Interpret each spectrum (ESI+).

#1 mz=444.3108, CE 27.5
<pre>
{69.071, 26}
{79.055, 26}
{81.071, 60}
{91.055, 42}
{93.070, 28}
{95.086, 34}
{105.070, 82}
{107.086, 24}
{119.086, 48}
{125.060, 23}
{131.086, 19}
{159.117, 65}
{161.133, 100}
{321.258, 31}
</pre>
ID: Ion C27H42NO4+, likely [M+NH4]+ of C27H38O4; structure open. Confidence 0.95.
Peak assignments: 69.071: C5H9+; 79.055: C6H7+; 81.071: C6H9+; 91.055: C7H7+; 93.070: C7H9+; 95.086: C7H11+; 105.070: C8H9+; 107.086: C8H11+; 119.086: C9H11+; 125.060: C7H9O2+; 131.086: C10H11+; 159.117: C12H15+; 161.133: C12H17+; 321.258: C24H33+

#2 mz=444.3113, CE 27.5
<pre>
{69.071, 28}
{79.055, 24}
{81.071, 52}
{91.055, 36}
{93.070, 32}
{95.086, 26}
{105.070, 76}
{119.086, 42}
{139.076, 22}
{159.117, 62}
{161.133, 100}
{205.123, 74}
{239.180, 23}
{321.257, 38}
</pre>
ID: Ion C27H42NO4+, likely [M+NH4]+ of C27H38O4; structure open. Confidence 0.95.
Peak assignments: 69.071: C5H9+; 79.055: C6H7+; 81.071: C6H9+; 91.055: C7H7+; 93.070: C7H9+; 95.086: C7H11+; 105.070: C8H9+; 119.086: C9H11+; 139.076: C8H11O2+; 159.117: C12H15+; 161.133: C12H17+; 205.123: C13H17O2+; 239.180: C18H23+

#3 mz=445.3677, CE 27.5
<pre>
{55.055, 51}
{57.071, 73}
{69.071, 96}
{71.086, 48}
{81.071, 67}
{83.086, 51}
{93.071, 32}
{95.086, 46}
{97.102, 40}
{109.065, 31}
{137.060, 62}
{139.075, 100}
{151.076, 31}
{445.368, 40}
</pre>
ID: Ion formula C29H49O3+; adduct and structure open. Confidence 0.98.
Peak assignments: 55.055: C4H7+; 57.071: C4H9+; 69.071: C5H9+; 71.086: C5H11+; 81.071: C6H9+; 83.086: C6H11+; 93.071: C7H9+; 95.086: C7H11+; 97.102: C7H13+; 109.065: C7H9O+; 137.060: C8H9O2+; 139.075: C8H11O2+; 151.076: C9H11O2+; 445.368: C29H49O3+ precursor
Structure candidates for C29H48O3 [M+H]+, most likely first: CC(=CC(=O)c1c(C)c(O)c(C)c(C)c1O)CCCC(C)CCCC(C)CCCC(C)C, p=0.06; CC(=CCC1=C(C)C(=O)C2(C)OC2(C)C1=O)CCCC(C)CCCC(C)CCCC(C)C, p=0.03; Cc1c(C)c2c(c(C=O)c1O)CCC(C)(CCCC(C)CCCC(C)CCCC(C)C)O2, p=0.03; Cc1cc2c(c(C)c1O)C(=O)CC(C)(CCCC(C)CCCC(C)CCCCC(C)C)O2 (in silico), p=0.03; not listed, p=0.85

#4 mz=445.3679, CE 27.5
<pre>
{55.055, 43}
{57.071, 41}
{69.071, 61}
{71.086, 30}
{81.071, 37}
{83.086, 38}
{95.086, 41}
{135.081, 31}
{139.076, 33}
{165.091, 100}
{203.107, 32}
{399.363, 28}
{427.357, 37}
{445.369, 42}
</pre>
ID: Ion formula C29H49O3+; adduct and structure open. Class: Prenol lipids. Confidence 0.99.
Peak assignments: 55.055: C4H7+; 57.071: C4H9+; 69.071: C5H9+; 71.086: C5H11+; 81.071: C6H9+; 83.086: C6H11+; 95.086: C7H11+; 135.081: C9H11O+; 139.076: C8H11O2+; 165.091: C10H13O2+; 203.107: C13H15O2+; 399.363: C28H47O+; 427.357: C29H47O2+; 445.369: C29H49O3+ precursor

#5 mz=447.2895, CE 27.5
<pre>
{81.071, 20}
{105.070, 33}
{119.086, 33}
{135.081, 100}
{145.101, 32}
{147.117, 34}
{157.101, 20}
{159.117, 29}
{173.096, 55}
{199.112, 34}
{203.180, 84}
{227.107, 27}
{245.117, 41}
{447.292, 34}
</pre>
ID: Best ion formula, uncertain: C30H39O3+. Confidence 0.76.
Peak assignments: 81.071: C6H9+; 105.070: C8H9+; 119.086: C9H11+; 135.081: C9H11O+; 145.101: C11H13+; 147.117: C11H15+; 157.101: C12H13+; 159.117: C12H15+; 173.096: C12H13O+; 199.112: C14H15O+; 203.180: C15H23+; 227.107: C15H15O2+; 245.117: C15H17O3+; 447.292: C30H39O3+ precursor

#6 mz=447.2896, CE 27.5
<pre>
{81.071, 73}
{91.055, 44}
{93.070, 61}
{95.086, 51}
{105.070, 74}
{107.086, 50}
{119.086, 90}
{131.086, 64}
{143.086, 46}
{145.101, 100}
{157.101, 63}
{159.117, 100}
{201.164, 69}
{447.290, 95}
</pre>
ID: Best ion formula, uncertain: C30H39O3+. Confidence 0.84.
Peak assignments: 81.071: C6H9+; 91.055: C7H7+; 93.070: C7H9+; 95.086: C7H11+; 105.070: C8H9+; 107.086: C8H11+; 119.086: C9H11+; 131.086: C10H11+; 143.086: C11H11+; 145.101: C11H13+; 157.101: C12H13+; 159.117: C12H15+; 201.164: C15H21+; 447.290: C30H39O3+ precursor

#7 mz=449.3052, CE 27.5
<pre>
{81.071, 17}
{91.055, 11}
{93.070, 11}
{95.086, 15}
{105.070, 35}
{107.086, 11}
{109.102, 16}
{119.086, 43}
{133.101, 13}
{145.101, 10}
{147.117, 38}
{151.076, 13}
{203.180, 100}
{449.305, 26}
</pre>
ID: Ion formula C30H41O3+; adduct and structure open. Confidence 0.98.
Peak assignments: 81.071: C6H9+; 91.055: C7H7+; 93.070: C7H9+; 95.086: C7H11+; 105.070: C8H9+; 107.086: C8H11+; 109.102: C8H13+; 119.086: C9H11+; 133.101: C10H13+; 145.101: C11H13+; 147.117: C11H15+; 151.076: C9H11O2+; 203.180: C15H23+; 449.305: C30H41O3+ precursor

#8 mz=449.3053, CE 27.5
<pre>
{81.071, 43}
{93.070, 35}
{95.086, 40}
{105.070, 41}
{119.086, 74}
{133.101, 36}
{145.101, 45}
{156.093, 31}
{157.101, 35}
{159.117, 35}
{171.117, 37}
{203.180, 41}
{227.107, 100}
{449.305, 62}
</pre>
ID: Ion formula C30H41O3+; adduct and structure open. Confidence 0.98.
Peak assignments: 81.071: C6H9+; 93.070: C7H9+; 95.086: C7H11+; 105.070: C8H9+; 119.086: C9H11+; 133.101: C10H13+; 145.101: C11H13+; 156.093: C12H12+•; 157.101: C12H13+; 159.117: C12H15+; 171.117: C13H15+; 203.180: C15H23+; 227.107: C15H15O2+; 449.305: C30H41O3+ precursor

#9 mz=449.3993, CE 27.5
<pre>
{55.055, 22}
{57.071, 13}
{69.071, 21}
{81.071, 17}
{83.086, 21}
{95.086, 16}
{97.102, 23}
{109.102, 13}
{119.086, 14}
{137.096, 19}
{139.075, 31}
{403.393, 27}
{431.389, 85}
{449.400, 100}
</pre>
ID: Ion formula C29H53O3+; adduct and structure open. Confidence 0.91.
Peak assignments: 55.055: C4H7+; 57.071: C4H9+; 69.071: C5H9+; 81.071: C6H9+; 83.086: C6H11+; 95.086: C7H11+; 97.102: C7H13+; 109.102: C8H13+; 119.086: C9H11+; 137.096: C9H13O+; 139.075: C8H11O2+; 431.389: C29H51O2+; 449.400: C29H53O3+ precursor

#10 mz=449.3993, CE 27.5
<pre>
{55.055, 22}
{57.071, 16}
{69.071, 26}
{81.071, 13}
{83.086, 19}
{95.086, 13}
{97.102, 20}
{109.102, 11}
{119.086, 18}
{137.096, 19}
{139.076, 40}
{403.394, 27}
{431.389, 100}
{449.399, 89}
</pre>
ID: Ion formula C29H53O3+; adduct and structure open. Confidence 0.91.
Peak assignments: 55.055: C4H7+; 57.071: C4H9+; 69.071: C5H9+; 81.071: C6H9+; 83.086: C6H11+; 95.086: C7H11+; 97.102: C7H13+; 109.102: C8H13+; 119.086: C9H11+; 137.096: C9H13O+; 139.076: C8H11O2+; 403.394: C28H51O+; 431.389: C29H51O2+; 449.399: C29H53O3+ precursor

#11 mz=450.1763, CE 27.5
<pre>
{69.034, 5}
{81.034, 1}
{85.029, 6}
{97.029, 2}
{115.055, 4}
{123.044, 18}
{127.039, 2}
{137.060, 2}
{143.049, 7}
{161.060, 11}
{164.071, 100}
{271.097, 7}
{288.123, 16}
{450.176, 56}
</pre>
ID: Ion C22H28NO9+, likely [M+H]+ of C22H27NO9; structure open. Class: Isoquinolines and derivatives. Confidence 0.99.
Peak assignments: 69.034: C4H5O+; 85.029: C4H5O2+; 123.044: C7H7O2+; 143.049: C10H7O+; 161.060: C10H9O2+; 164.071: C9H10NO2+; 271.097: C16H15O4+; 288.123: C16H18NO4+; 450.176: C22H28NO9+ precursor
Structure candidates for C22H27NO9 [M+H]+, most likely first: OCC1OC(Oc2cc(CC3NCCc4cc(O)c(O)cc43)ccc2O)C(O)C(O)C1O (in silico), p=0.13; OCC1OC(Oc2ccc(CC3NCCc4cc(O)c(O)cc43)cc2O)C(O)C(O)C1O (in silico), p=0.04; not listed, p=0.83

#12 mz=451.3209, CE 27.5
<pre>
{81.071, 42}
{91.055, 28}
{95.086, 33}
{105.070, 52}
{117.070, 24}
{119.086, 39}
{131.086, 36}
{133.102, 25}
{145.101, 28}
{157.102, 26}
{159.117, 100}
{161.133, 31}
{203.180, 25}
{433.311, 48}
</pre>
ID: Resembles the [M+H-H2O]+ spectrum of enoxolone (CC1(C(=O)O)CCC2(C)CCC3(C)C(=CC(=O)C4C5(C)CCC(O)C(C)(C)C5CCC43C)C2C1, m/z 453.3363); the precursor differs by -H2. Ion formula C30H43O3+. The link is tentative.
Peak assignments: 81.071: C6H9+; 91.055: C7H7+; 95.086: C7H11+; 105.070: C8H9+; 117.070: C9H9+; 119.086: C9H11+; 131.086: C10H11+; 133.102: C10H13+; 145.101: C11H13+; 157.102: C12H13+; 159.117: C12H15+; 161.133: C12H17+; 433.311: C30H41O2+

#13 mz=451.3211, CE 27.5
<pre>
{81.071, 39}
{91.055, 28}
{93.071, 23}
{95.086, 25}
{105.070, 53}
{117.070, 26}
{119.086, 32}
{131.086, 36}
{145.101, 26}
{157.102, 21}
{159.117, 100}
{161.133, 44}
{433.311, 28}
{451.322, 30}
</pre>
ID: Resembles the [M+H-H2O]+ spectrum of enoxolone (CC1(C(=O)O)CCC2(C)CCC3(C)C(=CC(=O)C4C5(C)CCC(O)C(C)(C)C5CCC43C)C2C1, m/z 453.3363); the precursor differs by -H2. That gives C30H43O3+. The formula is firmer than the structure.
Peak assignments: 81.071: C6H9+; 91.055: C7H7+; 93.071: C7H9+; 95.086: C7H11+; 105.070: C8H9+; 117.070: C9H9+; 119.086: C9H11+; 131.086: C10H11+; 145.101: C11H13+; 157.102: C12H13+; 159.117: C12H15+; 161.133: C12H17+; 433.311: C30H41O2+; 451.322: C30H43O3+ precursor

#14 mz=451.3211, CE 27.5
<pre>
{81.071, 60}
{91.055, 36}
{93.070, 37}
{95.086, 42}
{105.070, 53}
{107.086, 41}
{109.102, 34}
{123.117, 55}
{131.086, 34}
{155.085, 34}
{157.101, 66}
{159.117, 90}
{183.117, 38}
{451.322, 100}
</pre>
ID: Ion formula C30H43O3+; adduct and structure open. Confidence 0.99.
Peak assignments: 81.071: C6H9+; 91.055: C7H7+; 93.070: C7H9+; 95.086: C7H11+; 105.070: C8H9+; 107.086: C8H11+; 109.102: C8H13+; 123.117: C9H15+; 131.086: C10H11+; 155.085: C12H11+; 157.101: C12H13+; 159.117: C12H15+; 183.117: C14H15+; 451.322: C30H43O3+ precursor

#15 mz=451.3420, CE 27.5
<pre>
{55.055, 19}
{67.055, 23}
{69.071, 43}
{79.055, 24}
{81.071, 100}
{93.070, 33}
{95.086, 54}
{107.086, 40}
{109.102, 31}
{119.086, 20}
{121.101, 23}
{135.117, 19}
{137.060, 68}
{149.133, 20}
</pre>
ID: Ion formula C27H47O5+; adduct and structure open. Confidence 0.98.
Peak assignments: 55.055: C4H7+; 67.055: C5H7+; 69.071: C5H9+; 79.055: C6H7+; 81.071: C6H9+; 93.070: C7H9+; 95.086: C7H11+; 107.086: C8H11+; 109.102: C8H13+; 119.086: C9H11+; 121.101: C9H13+; 135.117: C10H15+; 137.060: C8H9O2+; 149.133: C11H17+

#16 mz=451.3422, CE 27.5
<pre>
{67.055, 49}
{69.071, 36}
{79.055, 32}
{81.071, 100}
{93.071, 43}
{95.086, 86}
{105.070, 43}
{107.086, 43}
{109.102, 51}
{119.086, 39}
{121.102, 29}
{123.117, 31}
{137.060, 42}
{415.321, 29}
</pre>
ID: Ion formula C27H47O5+; adduct and structure open. Confidence 0.98.
Peak assignments: 67.055: C5H7+; 69.071: C5H9+; 79.055: C6H7+; 81.071: C6H9+; 93.071: C7H9+; 95.086: C7H11+; 105.070: C8H9+; 107.086: C8H11+; 109.102: C8H13+; 119.086: C9H11+; 121.102: C9H13+; 123.117: C9H15+; 137.060: C8H9O2+; 415.321: C27H43O3+

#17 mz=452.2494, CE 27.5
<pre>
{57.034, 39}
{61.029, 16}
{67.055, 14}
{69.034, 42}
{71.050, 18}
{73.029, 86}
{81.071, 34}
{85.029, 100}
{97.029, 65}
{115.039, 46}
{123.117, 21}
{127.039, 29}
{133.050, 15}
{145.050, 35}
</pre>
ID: Ion C20H38NO10+, likely [M+NH4]+ of C20H34O10; structure open. Confidence 0.98.
Peak assignments: 57.034: C3H5O+; 61.029: C2H5O2+; 67.055: C5H7+; 69.034: C4H5O+; 71.050: C4H7O+; 73.029: C3H5O2+; 81.071: C6H9+; 85.029: C4H5O2+; 97.029: C5H5O2+; 115.039: C5H7O3+; 123.117: C9H15+; 127.039: C6H7O3+; 133.050: C5H9O4+; 145.050: C6H9O4+

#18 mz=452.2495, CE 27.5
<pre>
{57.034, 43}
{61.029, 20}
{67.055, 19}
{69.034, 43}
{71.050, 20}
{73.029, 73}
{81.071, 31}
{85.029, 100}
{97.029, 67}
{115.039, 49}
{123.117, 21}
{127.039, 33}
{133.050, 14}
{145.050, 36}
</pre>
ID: Ion C20H38NO10+, likely [M+NH4]+ of C20H34O10; structure open. Confidence 0.98.
Peak assignments: 57.034: C3H5O+; 61.029: C2H5O2+; 67.055: C5H7+; 69.034: C4H5O+; 71.050: C4H7O+; 73.029: C3H5O2+; 81.071: C6H9+; 85.029: C4H5O2+; 97.029: C5H5O2+; 115.039: C5H7O3+; 123.117: C9H15+; 127.039: C6H7O3+; 133.050: C5H9O4+; 145.050: C6H9O4+

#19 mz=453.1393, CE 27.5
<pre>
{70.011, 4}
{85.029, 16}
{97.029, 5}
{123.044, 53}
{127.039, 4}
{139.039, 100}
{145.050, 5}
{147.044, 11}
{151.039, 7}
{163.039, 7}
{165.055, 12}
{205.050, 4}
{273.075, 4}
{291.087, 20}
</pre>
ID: Ion C21H25O11+, likely [M+H]+ of C21H24O11; structure open. Class: Flavonoids. Confidence 0.96.
Peak assignments: 85.029: C4H5O2+; 97.029: C5H5O2+; 123.044: C7H7O2+; 127.039: C6H7O3+; 139.039: C7H7O3+; 145.050: C6H9O4+; 147.044: C9H7O2+; 151.039: C8H7O3+; 163.039: C9H7O3+; 165.055: C9H9O3+; 291.087: C15H15O6+
Structure candidates for C21H24O11 [M+H]+, most likely first: Catechin 7-O-glucopyranoside, OCC1OC(Oc2cc(O)c3c(c2)OC(c2ccc(O)c(O)c2)C(O)C3)C(O)C(O)C1O, p=0.50; Catechin-5-O-glucoside, OCC1OC(Oc2cc(O)cc3c2CC(O)C(c2ccc(O)c(O)c2)O3)C(O)C(O)C1O, p=0.17; Catechin 4'-O-glucopyranoside, OCC1OC(Oc2ccc(C3Oc4cc(O)cc(O)c4CC3O)cc2O)C(O)C(O)C1O, p=0.07; Catechin 3'-glucoside, OCC1OC(Oc2cc(C3Oc4cc(O)cc(O)c4CC3O)ccc2O)C(O)C(O)C1O, p=0.05; not listed, p=0.21

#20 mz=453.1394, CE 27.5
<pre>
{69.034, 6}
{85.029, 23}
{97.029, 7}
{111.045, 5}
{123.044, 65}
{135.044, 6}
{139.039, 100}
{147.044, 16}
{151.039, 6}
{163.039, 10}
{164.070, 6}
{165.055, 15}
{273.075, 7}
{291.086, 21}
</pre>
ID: Ion C21H25O11+, likely [M+H]+ of C21H24O11; structure open. Class: Flavonoids. Confidence 0.95.
Peak assignments: 69.034: C4H5O+; 85.029: C4H5O2+; 97.029: C5H5O2+; 111.045: C6H7O2+; 123.044: C7H7O2+; 135.044: C8H7O2+; 139.039: C7H7O3+; 147.044: C9H7O2+; 151.039: C8H7O3+; 163.039: C9H7O3+; 165.055: C9H9O3+; 291.086: C15H15O6+
Structure candidates for C21H24O11 [M+H]+, most likely first: Catechin 7-O-glucopyranoside, OCC1OC(Oc2cc(O)c3c(c2)OC(c2ccc(O)c(O)c2)C(O)C3)C(O)C(O)C1O, p=0.50; Catechin-5-O-glucoside, OCC1OC(Oc2cc(O)cc3c2CC(O)C(c2ccc(O)c(O)c2)O3)C(O)C(O)C1O, p=0.17; Catechin 4'-O-glucopyranoside, OCC1OC(Oc2ccc(C3Oc4cc(O)cc(O)c4CC3O)cc2O)C(O)C(O)C1O, p=0.07; Catechin 3'-glucoside, OCC1OC(Oc2cc(C3Oc4cc(O)cc(O)c4CC3O)ccc2O)C(O)C(O)C1O, p=0.05; not listed, p=0.21

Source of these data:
Study organism: Laurus nobilis
Acquired on: Q Exactive
Project: Reference metabolome of Laurus nobilis, several tissues, redundant spectra removed
